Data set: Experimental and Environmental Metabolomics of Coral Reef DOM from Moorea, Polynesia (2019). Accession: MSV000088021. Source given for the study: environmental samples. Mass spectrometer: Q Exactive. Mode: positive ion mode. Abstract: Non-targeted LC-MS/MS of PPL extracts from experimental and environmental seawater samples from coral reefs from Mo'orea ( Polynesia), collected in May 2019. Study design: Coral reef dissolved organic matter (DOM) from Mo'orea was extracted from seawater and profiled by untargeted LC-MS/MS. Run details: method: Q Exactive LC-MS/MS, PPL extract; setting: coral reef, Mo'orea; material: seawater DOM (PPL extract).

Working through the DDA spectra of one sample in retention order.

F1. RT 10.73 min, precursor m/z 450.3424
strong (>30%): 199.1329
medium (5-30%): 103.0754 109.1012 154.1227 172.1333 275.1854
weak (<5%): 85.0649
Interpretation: Best ion formula, uncertain: C23H48NO7+.
Peak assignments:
  275.1854 C14H27O5+
  199.1329 C11H19O3+
  172.1333 C9H18NO2+
  154.1227 C9H16NO+
  109.1012 C8H13+
  103.0754 C5H11O2+
  85.0649 C5H9O+

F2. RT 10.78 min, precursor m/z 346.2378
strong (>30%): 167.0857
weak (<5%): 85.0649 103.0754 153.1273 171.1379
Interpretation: Ion C21H32NO3+, likely [M+NH4]+ of C21H28O3; structure open.
Peak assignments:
  167.0857 C13H11+
  103.0754 C5H11O2+

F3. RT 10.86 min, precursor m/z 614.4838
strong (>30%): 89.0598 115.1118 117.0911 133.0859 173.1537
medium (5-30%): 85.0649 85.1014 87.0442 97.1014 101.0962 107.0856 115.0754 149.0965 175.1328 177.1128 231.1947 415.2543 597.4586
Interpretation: Ion C31H68NO10+, likely [M+NH4]+ of C31H64O10; structure open. Class: Organooxygen compounds.
Peak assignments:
  597.4586 C31H65O10+ loss of NH3
  415.2543 C18H39O10+
  231.1947 C13H27O3+
  177.1128 C8H17O4+
  175.1328 C9H19O3+
  173.1537 C10H21O2+
  149.0965 C10H13O+
  133.0859 C6H13O3+
  117.0911 C6H13O2+
  115.1118 C7H15O+
  115.0754 C6H11O2+
  107.0856 C8H11+
  101.0962 C6H13O+
  97.1014 C7H13+
  89.0598 C4H9O2+
  87.0442 C4H7O2+
  85.1014 C6H13+
  85.0649 C5H9O+
Chance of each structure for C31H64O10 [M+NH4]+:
  CCCCOCC(C)OCC(C)OCC(C)OCC(C)OCC(C)OCC(C)OCC(C)OCC(C)OCC(C)O (0.43)
  CCCCOC(C)COC(C)COC(C)COC(C)COC(C)COC(C)COC(C)COC(C)COC(C)CO (0.14)
  none of these (0.43)

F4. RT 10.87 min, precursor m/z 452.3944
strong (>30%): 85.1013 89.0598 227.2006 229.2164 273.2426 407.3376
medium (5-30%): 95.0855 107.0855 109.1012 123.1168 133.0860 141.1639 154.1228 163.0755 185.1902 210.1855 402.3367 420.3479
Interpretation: The ion is C24H54NO6+.
Peak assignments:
  407.3376 C22H47O6+ loss of C2H7N
  229.2164 C14H29O2+
  227.2006 C14H27O2+
  210.1855 C13H24NO+
  185.1902 C12H25O+
  154.1228 C9H16NO+
  141.1639 C10H21+
  123.1168 C9H15+
  109.1012 C8H13+
  107.0855 C8H11+
  95.0855 C7H11+
  85.1013 C6H13+

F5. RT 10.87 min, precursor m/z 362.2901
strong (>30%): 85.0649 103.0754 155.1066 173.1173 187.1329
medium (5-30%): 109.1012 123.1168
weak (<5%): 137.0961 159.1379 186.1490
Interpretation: The ion is C19H40NO5+.
Peak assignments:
  187.1329 C10H19O3+
  173.1173 C9H17O3+
  155.1066 C9H15O2+
  123.1168 C9H15+
  109.1012 C8H13+
  103.0754 C5H11O2+
  85.0649 C5H9O+

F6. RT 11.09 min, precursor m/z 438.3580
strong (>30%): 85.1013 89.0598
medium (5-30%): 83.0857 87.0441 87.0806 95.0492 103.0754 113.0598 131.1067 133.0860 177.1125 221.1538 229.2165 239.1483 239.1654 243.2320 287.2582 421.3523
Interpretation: The ion is C26H48NO4+. This ion alone may not settle the call.
Peak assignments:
  287.2582 C17H35O3+
  243.2320 C15H31O2+
  229.2165 C14H29O2+
  221.1538 C14H21O2+
  131.1067 C7H15O2+
  113.0598 C6H9O2+
  103.0754 C5H11O2+
  95.0492 C6H7O+
  87.0806 C5H11O+
  87.0441 C4H7O2+
  85.1013 C6H13+
  83.0857 C6H11+

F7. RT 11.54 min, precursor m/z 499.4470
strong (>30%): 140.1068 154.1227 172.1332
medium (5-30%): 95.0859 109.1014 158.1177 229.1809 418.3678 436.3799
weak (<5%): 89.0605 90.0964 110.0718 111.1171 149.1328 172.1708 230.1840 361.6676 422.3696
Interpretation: The ion is C29H59N2O4+.
Peak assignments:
  436.3799 C27H50NO3+ loss of C2H9NO
  418.3678 C27H48NO2+ loss of C2H11NO2
  229.1809 C13H25O3+
  172.1332 C9H18NO2+
  158.1177 C8H16NO2+
  154.1227 C9H16NO+
  149.1328 C11H17+
  140.1068 C8H14NO+
  111.1171 C8H15+
  109.1014 C8H13+
  95.0859 C7H11+

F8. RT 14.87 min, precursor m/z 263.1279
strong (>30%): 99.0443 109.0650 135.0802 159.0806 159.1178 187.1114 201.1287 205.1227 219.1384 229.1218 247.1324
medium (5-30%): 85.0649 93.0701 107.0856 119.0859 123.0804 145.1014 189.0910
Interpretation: Level 3: related to the [M+H-H2O]+ ion of artemisinin, CC1CCC2C(C)C(=O)OC3OC4(C)CCC1C32OO4, with -H2 (-2.0157 Da). Ion formula C15H19O4+. Treat the relationship as a lead only.
Peak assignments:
  219.1384 C14H19O2+ loss of CO2
  205.1227 C13H17O2+ loss of C2H2O2
  189.0910 C12H13O2+ loss of C3H6O2
  187.1114 C13H15O+ loss of C2H4O3
  159.1178 C12H15+
  159.0806 C11H11O+
  145.1014 C11H13+
  135.0802 C9H11O+
  123.0804 C8H11O+
  119.0859 C9H11+
  109.0650 C7H9O+
  107.0856 C8H11+
  99.0443 C5H7O2+
  93.0701 C7H9+
